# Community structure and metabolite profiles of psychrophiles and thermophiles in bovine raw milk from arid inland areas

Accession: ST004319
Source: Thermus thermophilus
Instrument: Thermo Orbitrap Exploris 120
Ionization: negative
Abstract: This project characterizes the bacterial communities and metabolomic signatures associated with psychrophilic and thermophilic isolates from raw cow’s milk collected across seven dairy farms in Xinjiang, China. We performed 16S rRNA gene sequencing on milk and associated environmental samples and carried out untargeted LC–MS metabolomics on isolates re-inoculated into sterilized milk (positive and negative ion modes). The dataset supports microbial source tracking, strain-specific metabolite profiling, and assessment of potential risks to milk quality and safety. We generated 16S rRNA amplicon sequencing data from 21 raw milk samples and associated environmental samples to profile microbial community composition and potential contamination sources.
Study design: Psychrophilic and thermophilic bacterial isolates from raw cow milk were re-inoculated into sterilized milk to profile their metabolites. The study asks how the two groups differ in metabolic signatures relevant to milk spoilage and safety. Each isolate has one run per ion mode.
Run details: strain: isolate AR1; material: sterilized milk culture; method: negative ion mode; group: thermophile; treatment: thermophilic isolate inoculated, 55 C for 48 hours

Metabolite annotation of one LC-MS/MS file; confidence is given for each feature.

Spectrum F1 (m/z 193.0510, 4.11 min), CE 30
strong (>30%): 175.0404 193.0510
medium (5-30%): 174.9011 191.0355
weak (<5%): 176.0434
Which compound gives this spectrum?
C10H9O4-; most likely C10H10O4 as [M-H]-. No structure assigned. Confidence 0.88.

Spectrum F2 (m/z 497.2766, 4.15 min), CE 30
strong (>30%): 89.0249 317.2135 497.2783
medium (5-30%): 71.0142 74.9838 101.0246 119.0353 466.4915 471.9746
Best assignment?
Peaks explained: 317.2135 C20H29O3-, 119.0353 C4H7O4-, 101.0246 C4H5O3-, 89.0249 C3H5O3-. Ion formula probably C26H41O9-. Confidence 0.73.

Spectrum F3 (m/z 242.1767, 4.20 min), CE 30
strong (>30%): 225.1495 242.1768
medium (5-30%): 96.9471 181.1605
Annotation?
Fragments: 225.1495 C13H21O3-, 181.1605 C12H21O-. The ion is C13H24NO3-. Confidence 0.98.
Chance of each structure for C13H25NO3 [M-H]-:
2-amino-8-oxotridecanoic acid, CCCCCC(=O)CCCCCC(N)C(=O)O 0.15
2-amino-4-oxotridecanoic acid, CCCCCCCCCC(=O)CC(N)C(=O)O 0.05
Val-C8:0, CCCCCCCC(=O)NC(C(=O)O)C(C)C 0.03
not listed 0.77

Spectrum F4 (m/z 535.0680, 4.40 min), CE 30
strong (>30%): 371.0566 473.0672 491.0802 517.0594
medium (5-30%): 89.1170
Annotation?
The ion is C30H15O10-. Confidence 0.95.

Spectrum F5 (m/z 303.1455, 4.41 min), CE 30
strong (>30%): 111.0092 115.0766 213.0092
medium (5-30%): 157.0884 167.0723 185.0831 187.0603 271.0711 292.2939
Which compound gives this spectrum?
Main product ions: 185.0831 C9H13O4-, 115.0766 C6H11O2-, 111.0092 C5H3O3-. C14H23O7-; most likely C14H24O7 as [M-H]-. No structure assigned. Likely class: Carboxylic acids and derivatives. Confidence 0.93.
Chance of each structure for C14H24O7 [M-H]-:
1,3-Dibutyl citrate, CCCCOC(=O)CC(O)(CC(=O)OCCCC)C(=O)O 0.10
5-butoxy-3-butoxycarbonyl-3-hydroxy-5-oxopentanoic acid, CCCCOC(=O)CC(O)(CC(=O)O)C(=O)OCCCC 0.09
CC(C)COC(=O)CC(O)(CC(=O)OCC(C)C)C(=O)O 0.08
not listed 0.73
